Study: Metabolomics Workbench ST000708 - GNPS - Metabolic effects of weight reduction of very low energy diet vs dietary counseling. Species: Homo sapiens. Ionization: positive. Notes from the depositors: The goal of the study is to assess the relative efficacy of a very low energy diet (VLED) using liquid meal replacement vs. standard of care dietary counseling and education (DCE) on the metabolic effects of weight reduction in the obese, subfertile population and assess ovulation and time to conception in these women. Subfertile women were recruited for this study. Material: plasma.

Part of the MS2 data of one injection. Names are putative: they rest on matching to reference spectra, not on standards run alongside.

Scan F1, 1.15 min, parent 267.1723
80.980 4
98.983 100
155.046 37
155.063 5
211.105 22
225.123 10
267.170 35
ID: Best structure, with high confidence: Tributyl phosphate, CCCCOP(=O)(OCCCC)OCCCC (C12H27O4P, [M+H]+).
Ranked candidates for C12H27O4P [M+H]+: Tributyl phosphate, CCCCOP(=O)(OCCCC)OCCCC 91%; something else 9%
Fragment ions: m/z 98.983 H4O4P+; m/z 155.046 C4H12O4P+; m/z 225.123 C9H22O4P+; m/z 267.170 precursor

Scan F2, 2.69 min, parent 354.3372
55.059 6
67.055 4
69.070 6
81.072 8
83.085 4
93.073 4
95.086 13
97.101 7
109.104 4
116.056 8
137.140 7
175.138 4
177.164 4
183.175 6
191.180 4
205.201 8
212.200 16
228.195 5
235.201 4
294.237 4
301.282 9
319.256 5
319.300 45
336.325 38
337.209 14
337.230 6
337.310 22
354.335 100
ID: Composition C22H44NO2+; not identified further.
Ranked candidates for C22H43NO2 [M+H]+: 22-aminodocos-13-enoic acid, NCCCCCCCCC=CCCCCCCCCCCCC(=O)O 15%; something else 85%
Fragment ions: m/z 67.055 C5H7+; m/z 69.070 C5H9+; m/z 83.085 C6H11+; m/z 95.086 C7H11+; m/z 97.101 C7H13+; m/z 183.175 C12H23O+; m/z 191.180 C14H23+; m/z 212.200 C13H26NO+; m/z 228.195 C13H26NO2+; m/z 319.300 C22H39O+; m/z 336.325 C22H42NO+; m/z 337.310 C22H41O2+; m/z 354.335 precursor

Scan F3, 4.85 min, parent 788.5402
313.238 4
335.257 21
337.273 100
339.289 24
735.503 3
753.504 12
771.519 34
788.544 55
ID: C42H79NO10P+; most likely C42H75O10P as [M+NH4]+. No structure assigned. Class: Glycerophospholipids.
Fragment ions: m/z 313.238 C18H33O4+; m/z 335.257 C21H35O3+; m/z 337.273 C21H37O3+; m/z 339.289 C21H39O3+; m/z 753.504 C42H74O9P+; m/z 788.544 precursor

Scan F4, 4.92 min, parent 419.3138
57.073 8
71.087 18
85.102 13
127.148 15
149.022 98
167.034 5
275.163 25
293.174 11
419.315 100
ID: Composition C26H43O4+; not identified further.
Fragment ions: m/z 85.102 C6H13+; m/z 127.148 C9H19+; m/z 149.022 C8H5O3+; m/z 167.034 C8H7O4+; m/z 275.163 C17H23O3+; m/z 293.174 C17H25O4+; m/z 419.315 precursor

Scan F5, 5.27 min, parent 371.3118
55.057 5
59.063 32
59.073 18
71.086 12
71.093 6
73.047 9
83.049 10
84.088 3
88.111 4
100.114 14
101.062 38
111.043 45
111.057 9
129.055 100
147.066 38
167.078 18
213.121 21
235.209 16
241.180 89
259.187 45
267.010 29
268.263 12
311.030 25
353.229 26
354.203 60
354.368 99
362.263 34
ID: Unknown.

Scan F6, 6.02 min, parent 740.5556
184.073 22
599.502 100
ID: Composition C42H79NO7P+; not identified further.
Fragment ions: m/z 184.073 C5H15NO4P+; m/z 599.502 C39H67O4+

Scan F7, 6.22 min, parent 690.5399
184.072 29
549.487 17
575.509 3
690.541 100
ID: [M+H]+ of PC O-30:1, C38H76NO7P (rule-based lipid annotation). Only the total of carbons and double bonds is known.
Fragment ions: m/z 184.072 C5H15NO4P+; m/z 549.487 C35H65O4+; m/z 690.541 precursor

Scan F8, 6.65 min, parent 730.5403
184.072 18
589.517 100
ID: Composition C40H77NO8P+; not identified further.
Fragment ions: m/z 184.072 C5H15NO4P+; m/z 589.517 C38H69O4+

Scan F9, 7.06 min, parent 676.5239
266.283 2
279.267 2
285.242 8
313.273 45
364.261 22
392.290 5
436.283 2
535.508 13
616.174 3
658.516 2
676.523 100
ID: C37H74NO7P, [M+H]+: PE O-32:1 or an isomer (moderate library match).
Fragment ions: m/z 266.283 C18H36N+; m/z 285.242 C17H33O3+; m/z 313.273 C19H37O3+; m/z 392.290 C20H43NO4P+; m/z 676.523 precursor

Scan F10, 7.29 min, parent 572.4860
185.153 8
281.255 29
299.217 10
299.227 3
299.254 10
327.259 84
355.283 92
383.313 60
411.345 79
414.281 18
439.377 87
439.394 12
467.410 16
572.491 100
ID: [M+NH4]+ of TG 30:0, C33H62O6 (rule-based lipid annotation).
Fragment ions: m/z 185.153 C11H21O2+; m/z 355.283 C21H39O4+; m/z 383.313 C23H43O4+; m/z 411.345 C25H47O4+; m/z 439.377 C27H51O4+; m/z 439.394 C31H51O+; m/z 467.410 C29H55O4+; m/z 572.491 precursor

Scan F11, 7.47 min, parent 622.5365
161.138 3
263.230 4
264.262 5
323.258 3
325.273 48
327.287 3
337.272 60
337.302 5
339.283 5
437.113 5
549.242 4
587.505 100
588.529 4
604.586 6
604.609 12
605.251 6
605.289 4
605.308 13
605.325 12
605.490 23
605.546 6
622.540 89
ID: Lipid: DG 17:1_18:2 (C38H68O5, [M+NH4]+).
Fragment ions: m/z 325.273 C20H37O3+; m/z 337.272 C21H37O3+; m/z 587.505 C38H67O4+; m/z 622.540 precursor

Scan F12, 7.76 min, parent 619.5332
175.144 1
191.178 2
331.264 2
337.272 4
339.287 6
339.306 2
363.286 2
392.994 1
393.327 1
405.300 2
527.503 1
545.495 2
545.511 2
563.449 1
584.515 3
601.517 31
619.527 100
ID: C39H71O5+; most likely C39H70O5 as [M+H]+. No structure assigned. Class: Glycerolipids.
Fragment ions: m/z 191.178 C14H23+; m/z 331.264 C22H35O2+; m/z 337.272 C21H37O3+; m/z 339.287 C21H39O3+; m/z 363.286 C23H39O3+; m/z 405.300 C25H41O4+; m/z 601.517 C39H69O4+; m/z 619.527 precursor

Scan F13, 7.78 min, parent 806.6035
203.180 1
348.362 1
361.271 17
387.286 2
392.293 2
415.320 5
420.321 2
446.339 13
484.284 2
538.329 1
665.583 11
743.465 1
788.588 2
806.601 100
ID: C47H85NO7P+; most likely C47H84NO7P as [M+H]+. No structure assigned. Class: Glycerophospholipids.
Fragment ions: m/z 348.362 C24H46N+; m/z 361.271 C23H37O3+; m/z 387.286 C25H39O3+; m/z 415.320 C27H43O3+; m/z 420.321 C22H47NO4P+; m/z 446.339 C24H49NO4P+; m/z 665.583 C45H77O3+; m/z 788.588 C47H83NO6P+; m/z 806.601 precursor

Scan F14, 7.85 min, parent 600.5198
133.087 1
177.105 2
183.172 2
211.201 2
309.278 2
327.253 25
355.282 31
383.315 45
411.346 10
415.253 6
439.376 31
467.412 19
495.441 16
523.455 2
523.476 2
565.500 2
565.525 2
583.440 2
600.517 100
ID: Composition C35H70NO6+; not identified further.
Fragment ions: m/z 327.253 C19H35O4+; m/z 355.282 C21H39O4+; m/z 383.315 C23H43O4+; m/z 411.346 C25H47O4+; m/z 439.376 C27H51O4+; m/z 467.412 C32H53NO+•; m/z 495.441 C31H59O4+; m/z 600.517 precursor

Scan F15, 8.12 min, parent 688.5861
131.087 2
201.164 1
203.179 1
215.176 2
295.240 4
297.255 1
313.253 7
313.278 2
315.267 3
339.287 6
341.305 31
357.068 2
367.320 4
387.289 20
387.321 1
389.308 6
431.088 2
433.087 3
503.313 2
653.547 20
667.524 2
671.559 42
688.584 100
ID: Head-group and chain ions give diacylglycerol: DG 18:0_22:5, C43H74O5, [M+NH4]+.
Fragment ions: m/z 295.240 C22H31+; m/z 313.253 C22H33O+; m/z 315.267 C22H35O+; m/z 339.287 C21H39O3+; m/z 341.305 C21H41O3+; m/z 367.320 C23H43O3+; m/z 387.289 C25H39O3+; m/z 653.547 C43H73O4+; m/z 671.559 C43H75O5+; m/z 688.584 precursor

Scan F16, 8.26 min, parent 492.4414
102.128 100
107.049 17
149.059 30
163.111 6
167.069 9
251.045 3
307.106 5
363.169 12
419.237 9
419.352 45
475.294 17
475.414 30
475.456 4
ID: Tentative composition C31H58NO3+.
Fragment ions: m/z 107.049 C7H7O+; m/z 149.059 C9H9O2+; m/z 163.111 C11H15O+; m/z 167.069 C9H11O3+; m/z 419.352 C27H47O3+; m/z 475.414 C31H55O3+

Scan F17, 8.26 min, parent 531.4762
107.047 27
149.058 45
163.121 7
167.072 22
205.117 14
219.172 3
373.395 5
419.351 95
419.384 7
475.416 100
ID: Composition C35H63O3+; not identified further. This ion alone may not settle the call.
Fragment ions: m/z 419.351 C27H47O3+; m/z 475.416 C31H55O3+

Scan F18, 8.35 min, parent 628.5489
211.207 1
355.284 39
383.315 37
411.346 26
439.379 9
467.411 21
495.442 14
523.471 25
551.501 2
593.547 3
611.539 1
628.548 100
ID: Composition C37H74NO6+; not identified further.
Fragment ions: m/z 355.284 C21H39O4+; m/z 383.315 C23H43O4+; m/z 411.346 C25H47O4+; m/z 439.379 C27H51O4+; m/z 523.471 C33H63O4+; m/z 551.501 C35H67O4+; m/z 628.548 precursor

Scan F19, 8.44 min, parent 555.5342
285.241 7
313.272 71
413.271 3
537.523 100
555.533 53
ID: Composition C35H71O4+; not identified further. Class: Glycerolipids.
Fragment ions: m/z 285.241 C17H33O3+; m/z 313.272 C19H37O3+; m/z 537.523 C35H69O3+; m/z 555.533 precursor

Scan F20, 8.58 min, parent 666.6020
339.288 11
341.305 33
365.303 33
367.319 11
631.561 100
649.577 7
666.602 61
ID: DG 38:2, C41H76O5, [M+NH4]+; diacylglycerol by its class-specific fragments.
Fragment ions: m/z 339.288 C21H39O3+; m/z 341.305 C21H41O3+; m/z 365.303 C23H41O3+; m/z 367.319 C23H43O3+; m/z 631.561 C41H75O4+; m/z 649.577 C41H77O5+; m/z 666.602 precursor

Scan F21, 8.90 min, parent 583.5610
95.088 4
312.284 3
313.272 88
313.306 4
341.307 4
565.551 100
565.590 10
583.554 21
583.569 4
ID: Composition C37H75O4+; not identified further.
Fragment ions: m/z 313.272 C19H37O3+; m/z 565.551 C37H73O3+; m/z 583.569 precursor

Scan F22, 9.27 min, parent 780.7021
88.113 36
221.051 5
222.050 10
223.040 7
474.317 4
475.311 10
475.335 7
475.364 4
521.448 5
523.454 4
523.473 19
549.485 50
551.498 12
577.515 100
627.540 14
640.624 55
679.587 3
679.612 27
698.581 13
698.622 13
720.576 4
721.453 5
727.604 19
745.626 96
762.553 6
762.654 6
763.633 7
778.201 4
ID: Composition C48H94NO6+; not identified further.
Fragment ions: m/z 523.473 C33H63O4+; m/z 549.485 C35H65O4+; m/z 551.498 C35H67O4+; m/z 577.515 C37H69O4+; m/z 640.624 C40H82NO4+; m/z 698.622 C46H82O4+•
